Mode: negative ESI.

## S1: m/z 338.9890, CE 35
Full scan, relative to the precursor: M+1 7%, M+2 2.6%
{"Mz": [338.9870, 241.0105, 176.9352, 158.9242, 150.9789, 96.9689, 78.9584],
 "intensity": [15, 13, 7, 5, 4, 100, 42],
 "assignment": ["precursor", "C6H10O8P-", "", "", "", "H2O4P-", "O3P-"]}
Call: C6H13O12P2-; most likely C6H14O12P2 as [M-H]-. No structure assigned. Confidence 0.99. RT 321 s.
Structure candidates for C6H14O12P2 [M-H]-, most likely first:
- Fosfructose, O=P(O)(O)OCC1OC(O)(COP(=O)(O)O)C(O)C1O: 0.30
- 1,6-di-O-phosphono-fructose, O=C(COP(=O)(O)O)C(O)C(O)C(O)COP(=O)(O)O: 0.14
- Fructose 2,6-bisphosphate, O=P(O)(O)OCC1OC(CO)(OP(=O)(O)O)C(O)C1O: 0.13
- something else: 0.43

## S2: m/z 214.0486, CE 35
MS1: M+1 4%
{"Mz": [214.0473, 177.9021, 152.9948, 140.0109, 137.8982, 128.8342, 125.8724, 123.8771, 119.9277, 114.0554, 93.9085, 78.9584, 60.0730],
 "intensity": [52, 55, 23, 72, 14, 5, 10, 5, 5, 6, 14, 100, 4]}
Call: Not annotated. RT 321 s.

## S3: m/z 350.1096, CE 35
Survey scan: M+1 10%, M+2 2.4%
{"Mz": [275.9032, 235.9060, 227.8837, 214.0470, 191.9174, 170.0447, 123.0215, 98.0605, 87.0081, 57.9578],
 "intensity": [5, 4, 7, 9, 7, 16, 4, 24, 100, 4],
 "assignment": ["", "", "", "", "", "C7H8NO4-", "", "C5H8NO-", "C3H3O3-", ""]}
Call: C13H20NO10-; most likely C13H21NO10 as [M-H]-. No structure assigned. Class: Organooxygen compounds. Confidence 0.93. RT 321 s.
Structure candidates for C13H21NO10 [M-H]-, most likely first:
- N-Acetyl-9-O-acetylneuraminic acid, CC(=O)NC1C(O)CC(O)(C(=O)O)OC1C(O)C(O)COC(C)=O: 0.49
- 7-O-Acetyl-N-acetylneuraminic acid, CC(=O)NC1C(O)CC(O)(C(=O)O)OC1C(OC(C)=O)C(O)CO: 0.11
- CC(=O)NC1C(OC(C)=O)CC(O)(C(=O)O)OC1C(O)C(O)CO: 0.06
- CC(=O)NC1C(O)CC(O)(C(=O)O)OC1C(O)C(CO)OC(C)=O: 0.04
- something else: 0.30

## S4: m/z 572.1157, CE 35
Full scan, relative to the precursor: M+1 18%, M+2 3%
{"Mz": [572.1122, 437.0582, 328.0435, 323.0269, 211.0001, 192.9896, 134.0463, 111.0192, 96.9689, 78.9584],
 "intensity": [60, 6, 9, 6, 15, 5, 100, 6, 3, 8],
 "assignment": ["precursor", "", "", "", "C5H8O7P-", "C5H6O6P-", "C5H4N5-", "C4H3N2O2-", "", "O3P-"]}
Call: C19H23N7O12P-; most likely C19H24N7O12P as [M-H]-. No structure assigned. Confidence 0.99. RT 322 s.
Structure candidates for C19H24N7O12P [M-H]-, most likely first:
- Nc1ncnc2c1ncn2C1OC(CO)C(OP(=O)(O)OCC2OC(n3ccc(=O)[nH]c3=O)C(O)C2O)C1O: 0.48
- Uridylyladenosine, Nc1ncnc2c1ncn2C1OC(COP(=O)(O)OC2C(CO)OC(n3ccc(=O)[nH]c3=O)C2O)C(O)C1O: 0.15
- Nc1ncnc2c1ncn2C1OC(CO)C(O)C1OP(=O)(O)OCC1OC(n2ccc(=O)[nH]c2=O)C(O)C1O: 0.07
- Nc1ncnc2c1ncn2C1OC(COP(=O)(O)OC2C(O)C(CO)OC2n2ccc(O)nc2=O)C(O)C1O: 0.05
- something else: 0.25

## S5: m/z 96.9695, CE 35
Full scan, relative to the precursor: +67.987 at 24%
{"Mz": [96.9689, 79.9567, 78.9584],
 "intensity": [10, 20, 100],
 "assignment": ["precursor", "", "O3P-"]}
Call: Composition H2O4P-; not identified further. Possibly formed in the source. Confidence 0.97. RT 323 s.

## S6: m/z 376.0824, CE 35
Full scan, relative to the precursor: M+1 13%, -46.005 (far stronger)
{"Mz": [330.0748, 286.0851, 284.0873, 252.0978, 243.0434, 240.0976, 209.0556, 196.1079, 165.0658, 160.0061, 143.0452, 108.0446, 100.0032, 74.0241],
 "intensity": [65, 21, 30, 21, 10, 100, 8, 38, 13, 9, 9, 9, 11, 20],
 "assignment": ["C12H16N3O6S-", "C11H16N3O4S-", "C11H14N3O6-", "C11H14N3O4-", "C9H11N2O4S-", "C10H14N3O4-", "C9H9N2O4-", "C9H14N3O2-", "C8H9N2O2-", "C5H6NO3S-", "C5H7N2O3-", "C6H6NO-", "C3H2NO3-", "C2H4NO2-"]}
Call: Composition C13H18N3O8S-; not identified further. Confidence 0.97. RT 324 s.

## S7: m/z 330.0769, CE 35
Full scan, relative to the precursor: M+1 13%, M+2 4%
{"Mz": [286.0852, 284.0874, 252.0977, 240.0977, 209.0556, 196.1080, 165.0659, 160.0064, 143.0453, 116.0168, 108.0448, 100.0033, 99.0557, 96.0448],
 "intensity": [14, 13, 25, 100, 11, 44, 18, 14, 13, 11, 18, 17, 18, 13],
 "assignment": ["C11H16N3O4S-", "C11H14N3O6-", "C11H14N3O4-", "C10H14N3O4-", "C9H9N2O4-", "C9H14N3O2-", "C8H9N2O2-", "C5H6NO3S-", "C5H7N2O3-", "C4H6NOS-", "C6H6NO-", "C3H2NO3-", "C4H7N2O-", "C5H6NO-"]}
Call: Composition C12H16N3O6S-; not identified further. Confidence 0.99. RT 325 s.

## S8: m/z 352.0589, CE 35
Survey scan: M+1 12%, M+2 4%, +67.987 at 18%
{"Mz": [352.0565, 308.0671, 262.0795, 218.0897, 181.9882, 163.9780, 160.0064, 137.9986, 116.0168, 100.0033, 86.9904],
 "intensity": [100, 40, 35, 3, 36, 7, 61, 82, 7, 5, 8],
 "assignment": ["precursor", "C11H15N3NaO4S-", "C10H13N3NaO4-", "", "C5H5NNaO3S-", "C5H3NNaO2S-", "C5H6NO3S-", "C4H5NNaOS-", "C4H6NOS-", "C3H2NO3-", "C3H3OS-"]}
Call: C12H15N3NaO6S-; most likely C12H17N3O6S as [M+Na-2H]-. No structure assigned. Class: Carboxylic acids and derivatives. Another ion of the same compound would help confirm this. Confidence 0.92. RT 325 s.

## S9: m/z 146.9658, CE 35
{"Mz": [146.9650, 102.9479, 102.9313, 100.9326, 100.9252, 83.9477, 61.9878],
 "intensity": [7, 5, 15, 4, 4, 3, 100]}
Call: Not annotated. RT 325 s.

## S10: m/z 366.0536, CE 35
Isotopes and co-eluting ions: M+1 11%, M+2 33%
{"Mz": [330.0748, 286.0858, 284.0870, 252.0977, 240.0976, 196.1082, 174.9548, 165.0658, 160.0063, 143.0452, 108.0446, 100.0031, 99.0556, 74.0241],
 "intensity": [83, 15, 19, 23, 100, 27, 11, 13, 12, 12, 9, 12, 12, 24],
 "assignment": ["C12H16N3O6S-", "C11H16N3O4S-", "C11H14N3O6-", "C11H14N3O4-", "C10H14N3O4-", "C9H14N3O2-", "C4ClN2O4-", "C8H9N2O2-", "C5H6NO3S-", "C5H7N2O3-", "C6H6NO-", "C3H2NO3-", "C4H7N2O-", "C2H4NO2-"]}
Call: C12H17ClN3O6S-; most likely C12H17N3O6S as [M+Cl]-. No structure assigned. Another ion of the same compound would help confirm this. Confidence 0.92. RT 326 s.

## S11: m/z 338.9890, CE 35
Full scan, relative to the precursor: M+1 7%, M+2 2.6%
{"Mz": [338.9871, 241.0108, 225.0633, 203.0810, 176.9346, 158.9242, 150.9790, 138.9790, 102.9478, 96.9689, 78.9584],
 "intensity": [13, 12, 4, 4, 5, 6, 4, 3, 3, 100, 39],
 "assignment": ["precursor", "C6H10O8P-", "", "", "", "", "", "", "", "H2O4P-", "O3P-"]}
Call: C6H13O12P2-; most likely C6H14O12P2 as [M-H]-. No structure assigned. Confidence 0.99. RT 326 s.
Structure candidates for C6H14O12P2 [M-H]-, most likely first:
- Fosfructose, O=P(O)(O)OCC1OC(O)(COP(=O)(O)O)C(O)C1O: 0.30
- 1,6-di-O-phosphono-fructose, O=C(COP(=O)(O)O)C(O)C(O)C(O)COP(=O)(O)O: 0.14
- Fructose 2,6-bisphosphate, O=P(O)(O)OCC1OC(CO)(OP(=O)(O)O)C(O)C1O: 0.13
- something else: 0.43

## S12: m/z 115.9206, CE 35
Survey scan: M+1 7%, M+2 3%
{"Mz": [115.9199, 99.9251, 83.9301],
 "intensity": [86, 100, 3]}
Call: Not annotated. RT 327 s.

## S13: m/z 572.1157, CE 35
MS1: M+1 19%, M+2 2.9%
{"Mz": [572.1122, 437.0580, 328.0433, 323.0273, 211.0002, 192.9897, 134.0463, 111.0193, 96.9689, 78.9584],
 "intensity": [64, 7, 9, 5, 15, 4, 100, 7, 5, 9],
 "assignment": ["precursor", "", "", "", "C5H8O7P-", "", "C5H4N5-", "C4H3N2O2-", "H2O4P-", "O3P-"]}
Call: C19H23N7O12P-; most likely C19H24N7O12P as [M-H]-. No structure assigned. Confidence 0.99. RT 327 s.
Structure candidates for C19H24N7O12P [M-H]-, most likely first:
- Nc1ncnc2c1ncn2C1OC(CO)C(OP(=O)(O)OCC2OC(n3ccc(=O)[nH]c3=O)C(O)C2O)C1O: 0.48
- Uridylyladenosine, Nc1ncnc2c1ncn2C1OC(COP(=O)(O)OC2C(CO)OC(n3ccc(=O)[nH]c3=O)C2O)C(O)C1O: 0.15
- Nc1ncnc2c1ncn2C1OC(CO)C(O)C1OP(=O)(O)OCC1OC(n2ccc(=O)[nH]c2=O)C(O)C1O: 0.07
- Nc1ncnc2c1ncn2C1OC(COP(=O)(O)OC2C(O)C(CO)OC2n2ccc(O)nc2=O)C(O)C1O: 0.05
- something else: 0.25

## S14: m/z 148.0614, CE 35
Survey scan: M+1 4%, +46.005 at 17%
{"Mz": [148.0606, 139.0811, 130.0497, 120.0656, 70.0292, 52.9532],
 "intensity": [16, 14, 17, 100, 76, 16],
 "assignment": ["precursor", "", "C5H8NO3-", "C4H10NO3-", "C3H4NO-", ""]}
Call: Best ion formula, uncertain: C5H10NO4-. Confidence 0.78. RT 327 s.
Structure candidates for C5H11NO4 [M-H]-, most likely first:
- N-[1,3-dihydroxy-2-(hydroxymethyl)propan-2-yl]formamide, O=CNC(CO)(CO)CO: 0.36
- N-(2,3,4-trihydroxybutyl)formamide, O=CNCC(O)C(O)CO: 0.10
- N-(1,3,4-trihydroxybutan-2-yl)formamide, O=CNC(CO)C(O)CO: 0.04
- something else: 0.50

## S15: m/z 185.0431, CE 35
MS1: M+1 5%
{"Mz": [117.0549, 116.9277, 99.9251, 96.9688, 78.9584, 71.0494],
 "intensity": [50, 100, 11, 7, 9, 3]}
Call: Unassigned. RT 328 s.

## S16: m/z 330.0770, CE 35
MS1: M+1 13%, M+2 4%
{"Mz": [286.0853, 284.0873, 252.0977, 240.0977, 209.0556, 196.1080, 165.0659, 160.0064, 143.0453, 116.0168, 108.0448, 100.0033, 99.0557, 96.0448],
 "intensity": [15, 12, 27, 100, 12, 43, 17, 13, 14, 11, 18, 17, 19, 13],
 "assignment": ["C11H16N3O4S-", "C11H14N3O6-", "C11H14N3O4-", "C10H14N3O4-", "C9H9N2O4-", "C9H14N3O2-", "C8H9N2O2-", "C5H6NO3S-", "C5H7N2O3-", "C4H6NOS-", "C6H6NO-", "C3H2NO3-", "C4H7N2O-", "C5H6NO-"]}
Call: Composition C12H16N3O6S-; not identified further. Confidence 0.99. RT 330 s.

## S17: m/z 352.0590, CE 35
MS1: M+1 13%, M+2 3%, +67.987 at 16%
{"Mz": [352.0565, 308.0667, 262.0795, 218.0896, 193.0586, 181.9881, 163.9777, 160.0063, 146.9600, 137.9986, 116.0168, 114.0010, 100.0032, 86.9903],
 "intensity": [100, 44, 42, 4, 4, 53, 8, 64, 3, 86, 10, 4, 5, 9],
 "assignment": ["precursor", "C11H15N3NaO4S-", "C10H13N3NaO4-", "C9H13N3NaO2-", "C7H10N2NaO3-", "C5H5NNaO3S-", "C5H3NNaO2S-", "C5H6NO3S-", "", "C4H5NNaOS-", "C4H6NOS-", "C4H4NOS-", "C3H2NO3-", "C3H3OS-"]}
Call: C12H15N3NaO6S-; most likely C12H17N3O6S as [M+Na-2H]-. No structure assigned. Another ion of the same compound would help confirm this. Confidence 0.92. RT 330 s.

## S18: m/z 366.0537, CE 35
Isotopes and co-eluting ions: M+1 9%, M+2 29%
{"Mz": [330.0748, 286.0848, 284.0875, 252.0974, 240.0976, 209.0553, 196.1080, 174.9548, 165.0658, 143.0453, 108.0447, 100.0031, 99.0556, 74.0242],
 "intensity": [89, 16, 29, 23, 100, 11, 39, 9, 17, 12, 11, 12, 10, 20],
 "assignment": ["C12H16N3O6S-", "C11H16N3O4S-", "C11H14N3O6-", "C11H14N3O4-", "C10H14N3O4-", "C9H9N2O4-", "C9H14N3O2-", "C4ClN2O4-", "C8H9N2O2-", "C5H7N2O3-", "C6H6NO-", "C3H2NO3-", "C4H7N2O-", "C2H4NO2-"]}
Call: C12H17ClN3O6S-; most likely C12H17N3O6S as [M+Cl]-. No structure assigned. Another ion of the same compound would help confirm this. Confidence 0.92. RT 331 s.

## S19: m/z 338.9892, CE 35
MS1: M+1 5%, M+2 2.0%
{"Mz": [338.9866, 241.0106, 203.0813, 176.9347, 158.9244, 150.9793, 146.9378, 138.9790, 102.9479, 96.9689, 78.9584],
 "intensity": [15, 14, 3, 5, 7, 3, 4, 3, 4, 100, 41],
 "assignment": ["precursor", "C6H10O8P-", "", "", "", "", "", "", "", "H2O4P-", "O3P-"]}
Call: C6H13O12P2-; most likely C6H14O12P2 as [M-H]-. No structure assigned. Confidence 0.99. RT 331 s.
Structure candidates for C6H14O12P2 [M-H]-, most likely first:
- Fosfructose, O=P(O)(O)OCC1OC(O)(COP(=O)(O)O)C(O)C1O: 0.30
- 1,6-di-O-phosphono-fructose, O=C(COP(=O)(O)O)C(O)C(O)C(O)COP(=O)(O)O: 0.14
- Fructose 2,6-bisphosphate, O=P(O)(O)OCC1OC(CO)(OP(=O)(O)O)C(O)C1O: 0.13
- something else: 0.43

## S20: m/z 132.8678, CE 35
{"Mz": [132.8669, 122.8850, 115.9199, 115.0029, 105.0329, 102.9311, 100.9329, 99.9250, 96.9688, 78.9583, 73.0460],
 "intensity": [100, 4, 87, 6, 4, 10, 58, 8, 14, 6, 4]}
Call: No confident match or formula. RT 333 s.

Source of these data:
Sample origin: Homo sapiens
Acquired on: Thermo Fusion Tribrid Orbitrap
Preparation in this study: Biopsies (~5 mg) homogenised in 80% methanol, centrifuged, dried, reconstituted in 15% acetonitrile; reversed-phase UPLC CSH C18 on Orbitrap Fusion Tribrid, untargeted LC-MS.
Sample metadata: treatment: none (non-IBD control); clinical group: non-IBD control; material: colon biopsy; factor: Control; chromatography: Reversed phase; ACQUITY UPLC CSH C18 (100 x 1 mm, 1.7 um)
Data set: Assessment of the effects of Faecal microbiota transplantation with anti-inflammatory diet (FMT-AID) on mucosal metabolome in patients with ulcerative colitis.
